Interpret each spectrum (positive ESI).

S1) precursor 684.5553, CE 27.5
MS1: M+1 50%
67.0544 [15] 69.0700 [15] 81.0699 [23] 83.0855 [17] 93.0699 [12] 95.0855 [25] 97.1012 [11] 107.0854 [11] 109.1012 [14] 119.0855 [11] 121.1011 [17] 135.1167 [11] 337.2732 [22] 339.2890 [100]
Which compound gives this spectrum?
Tentative composition C43H74NO5+. Elutes at 19.8 min.
Peaks:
m/z 67.0544 C5H7+
m/z 69.0700 C5H9+
m/z 81.0699 C6H9+
m/z 83.0855 C6H11+
m/z 93.0699 C7H9+
m/z 95.0855 C7H11+
m/z 97.1012 C7H13+
m/z 107.0854 C8H11+
m/z 109.1012 C8H13+
m/z 119.0855 C9H11+
m/z 121.1011 C9H13+
m/z 135.1167 C10H15+
m/z 337.2732 C21H37O3+
m/z 339.2890 C21H39O3+

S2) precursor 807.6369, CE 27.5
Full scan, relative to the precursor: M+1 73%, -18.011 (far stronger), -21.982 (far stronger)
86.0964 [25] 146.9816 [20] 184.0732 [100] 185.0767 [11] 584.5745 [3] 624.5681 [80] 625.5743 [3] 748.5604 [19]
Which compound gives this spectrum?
Composition C45H89N2NaO6P+; not identified further. Estimated probability 0.99. Elutes at 19.9 min.
Peaks:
m/z 86.0964 C5H12N+
m/z 146.9816 C2H5NaO4P+
m/z 748.5604 C42H80NNaO6P+ loss of C3H9N

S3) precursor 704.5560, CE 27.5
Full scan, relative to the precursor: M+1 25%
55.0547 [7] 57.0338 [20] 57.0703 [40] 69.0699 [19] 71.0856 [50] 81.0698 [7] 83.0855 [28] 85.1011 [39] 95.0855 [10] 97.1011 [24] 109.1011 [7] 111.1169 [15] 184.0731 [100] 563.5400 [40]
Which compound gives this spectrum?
Composition C39H79NO7P+; not identified further. Estimated probability 0.93. Elutes at 19.9 min.
Peaks:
m/z 55.0547 C4H7+
m/z 57.0338 C3H5O+
m/z 57.0703 C4H9+
m/z 69.0699 C5H9+
m/z 71.0856 C5H11+
m/z 81.0698 C6H9+
m/z 83.0855 C6H11+
m/z 85.1011 C6H13+
m/z 95.0855 C7H11+
m/z 97.1011 C7H13+
m/z 109.1011 C8H13+
m/z 111.1169 C8H15+
m/z 563.5400 C37H71O3+

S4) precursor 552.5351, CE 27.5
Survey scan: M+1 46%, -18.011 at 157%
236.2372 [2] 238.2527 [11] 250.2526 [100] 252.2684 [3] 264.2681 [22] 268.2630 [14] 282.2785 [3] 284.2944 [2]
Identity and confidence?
Likely formula C35H69NO3 ([M+H]+, ion C35H70NO3+). Estimated probability 0.97. Elutes at 19.9 min.
Peaks:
m/z 238.2527 C16H32N+
m/z 250.2526 C17H32N+
m/z 264.2681 C18H34N+
m/z 268.2630 C17H34NO+

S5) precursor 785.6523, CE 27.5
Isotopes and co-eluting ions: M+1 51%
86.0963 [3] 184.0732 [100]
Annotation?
Likely formula C45H89N2O6P ([M+H]+, ion C45H90N2O6P+). Estimated probability 0.92. Elutes at 19.9 min.

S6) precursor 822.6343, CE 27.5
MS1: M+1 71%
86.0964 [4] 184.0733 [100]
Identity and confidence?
Lipid: PC O-40:5 (C48H88NO7P, [M+H]+). Only the total of carbons and double bonds is known. Elutes at 19.9 min.
Peaks:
m/z 86.0964 C5H12N+

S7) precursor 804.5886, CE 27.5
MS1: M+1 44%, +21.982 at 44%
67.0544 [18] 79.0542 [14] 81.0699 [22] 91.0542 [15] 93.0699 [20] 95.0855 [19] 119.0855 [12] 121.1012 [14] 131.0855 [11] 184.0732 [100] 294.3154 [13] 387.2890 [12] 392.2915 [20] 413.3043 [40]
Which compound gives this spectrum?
Composition C47H83NO7P+; not identified further. Estimated probability 0.99. Elutes at 19.9 min.
Peaks:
m/z 67.0544 C5H7+
m/z 79.0542 C6H7+
m/z 81.0699 C6H9+
m/z 91.0542 C7H7+
m/z 93.0699 C7H9+
m/z 95.0855 C7H11+
m/z 119.0855 C9H11+
m/z 121.1012 C9H13+
m/z 131.0855 C10H11+
m/z 294.3154 C20H40N+
m/z 387.2890 C25H39O3+
m/z 392.2915 C20H43NO4P+
m/z 413.3043 C27H41O3+

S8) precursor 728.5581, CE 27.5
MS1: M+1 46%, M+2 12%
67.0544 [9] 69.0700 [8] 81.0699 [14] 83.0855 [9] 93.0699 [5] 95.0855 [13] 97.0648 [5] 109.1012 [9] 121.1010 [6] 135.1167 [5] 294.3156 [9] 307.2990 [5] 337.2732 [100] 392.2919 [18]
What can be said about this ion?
Composition C41H79NO7P+; not identified further. Estimated probability 1.00. Elutes at 19.9 min.
Peaks:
m/z 67.0544 C5H7+
m/z 69.0700 C5H9+
m/z 81.0699 C6H9+
m/z 83.0855 C6H11+
m/z 93.0699 C7H9+
m/z 95.0855 C7H11+
m/z 97.0648 C6H9O+
m/z 109.1012 C8H13+
m/z 121.1010 C9H13+
m/z 135.1167 C10H15+
m/z 294.3156 C20H40N+
m/z 307.2990 C21H39O+
m/z 337.2732 C21H37O3+
m/z 392.2919 C20H43NO4P+

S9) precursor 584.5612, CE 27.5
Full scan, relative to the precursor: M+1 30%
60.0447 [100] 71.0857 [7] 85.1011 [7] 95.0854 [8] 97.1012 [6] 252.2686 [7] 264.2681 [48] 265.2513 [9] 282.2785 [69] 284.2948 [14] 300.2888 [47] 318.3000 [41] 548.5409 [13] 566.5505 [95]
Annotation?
Likely formula C36H73NO4 ([M+H]+, ion C36H74NO4+). Estimated probability 0.98. Elutes at 19.9 min.
Peaks:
m/z 60.0447 C2H6NO+
m/z 71.0857 C5H11+
m/z 85.1011 C6H13+
m/z 95.0854 C7H11+
m/z 97.1012 C7H13+
m/z 252.2686 C17H34N+
m/z 264.2681 C18H34N+
m/z 265.2513 C18H33O+
m/z 282.2785 C18H36NO+
m/z 284.2948 C18H38NO+
m/z 300.2888 C18H38NO2+
m/z 318.3000 C18H40NO3+
m/z 548.5409 C36H70NO2+ loss of 2 H2O
m/z 566.5505 C36H72NO3+ loss of H2O

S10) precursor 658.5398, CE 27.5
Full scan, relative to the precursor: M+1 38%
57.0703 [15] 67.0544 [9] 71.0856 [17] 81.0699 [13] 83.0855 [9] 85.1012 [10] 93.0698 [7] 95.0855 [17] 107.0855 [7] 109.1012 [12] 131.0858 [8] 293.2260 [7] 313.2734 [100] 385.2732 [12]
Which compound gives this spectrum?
Lipid: DG 16:0_22:6 (C41H68O5, [M+NH4]+). Elutes at 20.0 min.
Peaks:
m/z 57.0703 C4H9+
m/z 67.0544 C5H7+
m/z 71.0856 C5H11+
m/z 81.0699 C6H9+
m/z 83.0855 C6H11+
m/z 85.1012 C6H13+
m/z 93.0698 C7H9+
m/z 95.0855 C7H11+
m/z 107.0855 C8H11+
m/z 109.1012 C8H13+
m/z 131.0858 C10H11+
m/z 293.2260 C22H29+
m/z 313.2734 C19H37O3+
m/z 385.2732 C25H37O3+

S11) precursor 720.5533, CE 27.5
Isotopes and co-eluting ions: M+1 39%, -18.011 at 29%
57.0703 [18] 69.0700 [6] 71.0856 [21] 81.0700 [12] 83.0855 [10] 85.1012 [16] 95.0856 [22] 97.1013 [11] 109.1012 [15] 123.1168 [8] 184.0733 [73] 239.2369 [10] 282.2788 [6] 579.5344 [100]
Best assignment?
Composition C39H79NO8P+; not identified further. Likely class: Glycerophospholipids. Estimated probability 1.00. Elutes at 20.0 min.
Peaks:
m/z 57.0703 C4H9+
m/z 69.0700 C5H9+
m/z 71.0856 C5H11+
m/z 81.0700 C6H9+
m/z 83.0855 C6H11+
m/z 85.1012 C6H13+
m/z 95.0856 C7H11+
m/z 97.1013 C7H13+
m/z 109.1012 C8H13+
m/z 123.1168 C9H15+
m/z 239.2369 C16H31O+
m/z 282.2788 C18H36NO+
m/z 579.5344 C37H71O4+

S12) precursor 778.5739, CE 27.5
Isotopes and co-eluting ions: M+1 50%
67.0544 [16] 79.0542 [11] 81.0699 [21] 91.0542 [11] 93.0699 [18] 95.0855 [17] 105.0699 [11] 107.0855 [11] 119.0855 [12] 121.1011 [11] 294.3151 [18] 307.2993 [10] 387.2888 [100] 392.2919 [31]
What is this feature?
Composition C45H81NO7P+; not identified further. Estimated probability 1.00. Elutes at 20.0 min.
Peaks:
m/z 67.0544 C5H7+
m/z 79.0542 C6H7+
m/z 81.0699 C6H9+
m/z 91.0542 C7H7+
m/z 93.0699 C7H9+
m/z 95.0855 C7H11+
m/z 105.0699 C8H9+
m/z 107.0855 C8H11+
m/z 119.0855 C9H11+
m/z 121.1011 C9H13+
m/z 294.3151 C20H40N+
m/z 307.2993 C21H39O+
m/z 387.2888 C25H39O3+
m/z 392.2919 C20H43NO4P+

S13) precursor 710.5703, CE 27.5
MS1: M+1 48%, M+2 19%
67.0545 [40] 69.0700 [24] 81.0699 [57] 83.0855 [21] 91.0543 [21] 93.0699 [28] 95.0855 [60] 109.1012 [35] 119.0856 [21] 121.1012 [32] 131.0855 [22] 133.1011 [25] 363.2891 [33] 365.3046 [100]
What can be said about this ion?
Level 3: DG 42:8 | C45H72O5 | [M+NH4]+. Only the total of carbons and double bonds is known. Elutes at 20.0 min.
Peaks:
m/z 67.0545 C5H7+
m/z 69.0700 C5H9+
m/z 81.0699 C6H9+
m/z 83.0855 C6H11+
m/z 91.0543 C7H7+
m/z 93.0699 C7H9+
m/z 95.0855 C7H11+
m/z 109.1012 C8H13+
m/z 119.0856 C9H11+
m/z 121.1012 C9H13+
m/z 131.0855 C10H11+
m/z 133.1011 C10H13+
m/z 363.2891 C23H39O3+
m/z 365.3046 C23H41O3+

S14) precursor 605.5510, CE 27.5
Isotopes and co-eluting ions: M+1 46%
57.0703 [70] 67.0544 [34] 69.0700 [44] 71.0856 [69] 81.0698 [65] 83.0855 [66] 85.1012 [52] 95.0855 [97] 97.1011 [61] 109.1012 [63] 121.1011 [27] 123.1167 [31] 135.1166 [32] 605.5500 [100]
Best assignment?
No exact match. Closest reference: DG 34:1 ([M+H-H2O]+ 577.5190), shifted by +28.0313 (+C2H4). Ion formula C39H73O4+. Reads as C2H4 more (chain two carbons longer, or two methyls). The scaffold is a hypothesis. Elutes at 20.1 min.
Peaks:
m/z 57.0703 C4H9+
m/z 67.0544 C5H7+
m/z 69.0700 C5H9+
m/z 71.0856 C5H11+
m/z 81.0698 C6H9+
m/z 83.0855 C6H11+
m/z 85.1012 C6H13+
m/z 95.0855 C7H11+
m/z 97.1011 C7H13+
m/z 109.1012 C8H13+
m/z 121.1011 C9H13+
m/z 123.1167 C9H15+
m/z 135.1166 C10H15+
m/z 605.5500 C39H73O4+ (precursor)

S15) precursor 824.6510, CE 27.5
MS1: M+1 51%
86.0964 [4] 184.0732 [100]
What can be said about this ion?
Lipid: PC O-40:4 (C48H90NO7P, [M+H]+). Elutes at 20.1 min.

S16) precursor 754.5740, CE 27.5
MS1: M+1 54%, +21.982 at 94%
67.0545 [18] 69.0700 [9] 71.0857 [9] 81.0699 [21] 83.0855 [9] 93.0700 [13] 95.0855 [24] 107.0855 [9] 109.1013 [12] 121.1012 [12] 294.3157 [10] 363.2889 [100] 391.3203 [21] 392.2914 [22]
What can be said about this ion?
Composition C43H81NO7P+; not identified further. Estimated probability 1.00. Elutes at 20.1 min.
Peaks:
m/z 67.0545 C5H7+
m/z 69.0700 C5H9+
m/z 71.0857 C5H11+
m/z 81.0699 C6H9+
m/z 83.0855 C6H11+
m/z 93.0700 C7H9+
m/z 95.0855 C7H11+
m/z 107.0855 C8H11+
m/z 109.1013 C8H13+
m/z 121.1012 C9H13+
m/z 294.3157 C20H40N+
m/z 363.2889 C23H39O3+
m/z 391.3203 C25H43O3+
m/z 392.2914 C20H43NO4P+

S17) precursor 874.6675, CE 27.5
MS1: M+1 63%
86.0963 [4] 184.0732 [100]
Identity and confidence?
ether phosphatidylcholine; PC O-44:7; C52H92NO7P; [M+H]+. Elutes at 20.1 min.
Peaks:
m/z 86.0963 C5H12N+

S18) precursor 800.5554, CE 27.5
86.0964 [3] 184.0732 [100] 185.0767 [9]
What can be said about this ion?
Composition C45H80NNaO7P+; not identified further. Another ion of the same compound would help confirm this. Estimated probability 0.98. Elutes at 20.2 min.

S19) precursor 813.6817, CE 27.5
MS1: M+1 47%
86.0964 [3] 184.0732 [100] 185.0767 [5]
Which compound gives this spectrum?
[M+H]+ of SM 42:2;O2, C47H93N2O6P. Estimated probability 0.95. Elutes at 20.2 min.

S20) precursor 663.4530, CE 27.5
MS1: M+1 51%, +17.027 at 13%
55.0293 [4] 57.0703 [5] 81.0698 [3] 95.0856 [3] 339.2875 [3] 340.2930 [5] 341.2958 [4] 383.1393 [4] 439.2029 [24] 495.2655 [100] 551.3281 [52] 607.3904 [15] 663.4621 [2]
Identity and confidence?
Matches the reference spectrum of Tris(2,4-di-tert-butylphenyl)phosphate. Formula C42H63O4P, ion [M+H]+, structure CC(C)(C)c1ccc(OP(=O)(Oc2ccc(C(C)(C)C)cc2C(C)(C)C)Oc2ccc(C(C)(C)C)cc2C(C)(C)C)c(C(C)(C)C)c1. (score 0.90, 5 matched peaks). Elutes at 20.2 min.
Peaks:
m/z 383.1393 C22H24O4P+
m/z 439.2029 C26H32O4P+
m/z 495.2655 C30H40O4P+
m/z 551.3281 C34H48O4P+
m/z 607.3904 C38H56O4P+ loss of C4H8

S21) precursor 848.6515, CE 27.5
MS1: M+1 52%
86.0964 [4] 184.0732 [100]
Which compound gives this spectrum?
ether phosphatidylcholine; PC O-42:6; C50H90NO7P; [M+H]+. Elutes at 20.2 min.

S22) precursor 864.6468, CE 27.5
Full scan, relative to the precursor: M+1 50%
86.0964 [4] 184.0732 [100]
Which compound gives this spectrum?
Level 3: PC 42:5 | C50H90NO8P | [M+H]+. Elutes at 20.2 min.
Peaks:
m/z 86.0964 C5H12N+

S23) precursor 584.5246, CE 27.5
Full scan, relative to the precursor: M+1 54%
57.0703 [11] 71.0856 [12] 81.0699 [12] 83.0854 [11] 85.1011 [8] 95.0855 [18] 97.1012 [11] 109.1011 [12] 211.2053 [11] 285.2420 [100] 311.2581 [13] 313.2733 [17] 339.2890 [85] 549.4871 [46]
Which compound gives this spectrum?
Level 3: DG 14:0_18:1 | C35H66O5 | [M+NH4]+. Elutes at 20.2 min.
Peaks:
m/z 57.0703 C4H9+
m/z 71.0856 C5H11+
m/z 81.0699 C6H9+
m/z 83.0854 C6H11+
m/z 85.1011 C6H13+
m/z 95.0855 C7H11+
m/z 97.1012 C7H13+
m/z 109.1011 C8H13+
m/z 211.2053 C14H27O+
m/z 285.2420 C17H33O3+
m/z 311.2581 C19H35O3+
m/z 313.2733 C19H37O3+
m/z 339.2890 C21H39O3+
m/z 549.4871 C35H65O4+ loss of H2O + NH3

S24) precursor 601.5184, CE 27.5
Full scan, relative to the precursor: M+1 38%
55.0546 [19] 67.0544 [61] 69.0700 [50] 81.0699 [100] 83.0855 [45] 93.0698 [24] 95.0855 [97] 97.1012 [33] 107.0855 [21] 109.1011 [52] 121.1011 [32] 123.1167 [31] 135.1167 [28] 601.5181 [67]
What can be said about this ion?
Composition C39H69O4+; not identified further. Estimated probability 0.99. Elutes at 20.2 min.
Peaks:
m/z 55.0546 C4H7+
m/z 67.0544 C5H7+
m/z 69.0700 C5H9+
m/z 81.0699 C6H9+
m/z 83.0855 C6H11+
m/z 93.0698 C7H9+
m/z 95.0855 C7H11+
m/z 97.1012 C7H13+
m/z 107.0855 C8H11+
m/z 109.1011 C8H13+
m/z 121.1011 C9H13+
m/z 123.1167 C9H15+
m/z 135.1167 C10H15+
m/z 601.5181 C39H69O4+ (precursor)

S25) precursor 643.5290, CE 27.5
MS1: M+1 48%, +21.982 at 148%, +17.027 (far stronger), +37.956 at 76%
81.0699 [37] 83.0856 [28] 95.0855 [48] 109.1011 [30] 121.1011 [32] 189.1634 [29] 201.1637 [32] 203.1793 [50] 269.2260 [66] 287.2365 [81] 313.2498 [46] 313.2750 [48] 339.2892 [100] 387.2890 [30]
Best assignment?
Likely formula C41H70O5 ([M+H]+, ion C41H71O5+). Estimated probability 0.95. Elutes at 20.2 min.
Peaks:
m/z 81.0699 C6H9+
m/z 83.0856 C6H11+
m/z 95.0855 C7H11+
m/z 109.1011 C8H13+
m/z 121.1011 C9H13+
m/z 189.1634 C14H21+
m/z 201.1637 C15H21+
m/z 203.1793 C15H23+
m/z 269.2260 C20H29+
m/z 287.2365 C20H31O+
m/z 339.2892 C21H39O3+
m/z 387.2890 C25H39O3+

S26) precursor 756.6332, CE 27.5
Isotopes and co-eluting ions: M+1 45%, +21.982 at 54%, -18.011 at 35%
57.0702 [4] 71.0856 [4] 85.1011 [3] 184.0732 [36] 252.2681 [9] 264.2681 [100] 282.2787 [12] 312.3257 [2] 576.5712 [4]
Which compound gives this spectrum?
Fragments are those of a hexosylceramide. Mass fits HexCer 18:1;O2/20:0, C44H85NO8, as [M+H]+. Elutes at 20.2 min.
Peaks:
m/z 252.2681 C17H34N+
m/z 264.2681 C18H34N+
m/z 282.2787 C18H36NO+

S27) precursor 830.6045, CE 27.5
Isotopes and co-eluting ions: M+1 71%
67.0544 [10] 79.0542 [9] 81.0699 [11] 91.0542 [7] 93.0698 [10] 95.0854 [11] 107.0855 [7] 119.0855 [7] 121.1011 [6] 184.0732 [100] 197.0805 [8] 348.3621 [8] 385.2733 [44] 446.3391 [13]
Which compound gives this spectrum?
Composition C49H85NO7P+; not identified further. Estimated probability 0.99. Elutes at 20.2 min.
Peaks:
m/z 67.0544 C5H7+
m/z 79.0542 C6H7+
m/z 81.0699 C6H9+
m/z 91.0542 C7H7+
m/z 93.0698 C7H9+
m/z 95.0854 C7H11+
m/z 107.0855 C8H11+
m/z 119.0855 C9H11+
m/z 121.1011 C9H13+
m/z 197.0805 C10H13O4+
m/z 348.3621 C24H46N+
m/z 385.2733 C25H37O3+
m/z 446.3391 C24H49NO4P+

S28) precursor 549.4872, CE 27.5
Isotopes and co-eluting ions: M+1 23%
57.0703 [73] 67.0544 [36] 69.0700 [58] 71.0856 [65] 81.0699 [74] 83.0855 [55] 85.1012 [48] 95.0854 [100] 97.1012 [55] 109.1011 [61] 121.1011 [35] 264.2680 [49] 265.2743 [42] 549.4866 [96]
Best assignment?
Likely formula C35H66O5 ([M+H-H2O]+, ion C35H65O4+). Likely class: Glycerolipids. Estimated probability 0.95. Elutes at 20.2 min.
Peaks:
m/z 57.0703 C4H9+
m/z 67.0544 C5H7+
m/z 69.0700 C5H9+
m/z 71.0856 C5H11+
m/z 81.0699 C6H9+
m/z 83.0855 C6H11+
m/z 85.1012 C6H13+
m/z 95.0854 C7H11+
m/z 97.1012 C7H13+
m/z 109.1011 C8H13+
m/z 121.1011 C9H13+
m/z 549.4866 C35H65O4+ (precursor)

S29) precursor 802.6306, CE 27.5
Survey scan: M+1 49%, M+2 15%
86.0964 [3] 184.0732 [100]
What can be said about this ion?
[M+H]+ of PC 37:1, C45H88NO8P. Estimated probability 1.00. Elutes at 20.3 min.

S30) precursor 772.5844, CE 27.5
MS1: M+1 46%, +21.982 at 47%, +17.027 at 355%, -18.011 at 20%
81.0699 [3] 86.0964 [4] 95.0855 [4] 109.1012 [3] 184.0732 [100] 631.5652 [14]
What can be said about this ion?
Composition C43H83NO8P+; not identified further. Estimated probability 1.00. Elutes at 20.3 min.
Peaks:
m/z 95.0855 C7H11+
m/z 631.5652 C41H75O4+

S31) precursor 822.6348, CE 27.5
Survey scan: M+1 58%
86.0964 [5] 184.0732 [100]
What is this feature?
Likely formula C48H88NO7P ([M+H]+, ion C48H89NO7P+). Estimated probability 1.00. Elutes at 20.3 min.
Peaks:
m/z 86.0964 C5H12N+

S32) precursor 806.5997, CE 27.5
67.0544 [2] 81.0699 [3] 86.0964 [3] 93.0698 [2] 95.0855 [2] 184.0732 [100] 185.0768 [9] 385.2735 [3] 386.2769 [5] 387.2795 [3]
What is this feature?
Likely formula C47H84NO7P ([M+H]+, ion C47H85NO7P+). Estimated probability 0.94. Elutes at 20.3 min.

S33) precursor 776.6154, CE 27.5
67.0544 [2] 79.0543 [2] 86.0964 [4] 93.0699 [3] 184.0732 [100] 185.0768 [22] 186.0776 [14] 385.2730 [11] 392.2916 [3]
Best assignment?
Likely formula C43H86NO8P ([M+H]+, ion C43H87NO8P+). Likely class: Glycerophospholipids. Estimated probability 0.97. Elutes at 20.3 min.
Peaks:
m/z 385.2730 C25H37O3+

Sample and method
Mass spectrometer: Thermo Q Exactive Orbitrap
Sample: method: positive mode; run type: pooled QC; chromatography: Reversed phase; Imtakt Cadenza CD-C18 (150 x 2.1mm, 3um); genotype: WT; treatment: High Fat Diet; material: Heart
Data set: Effect of high fat diet on heart lipidome in CHCHD10 mutant mice
Accession: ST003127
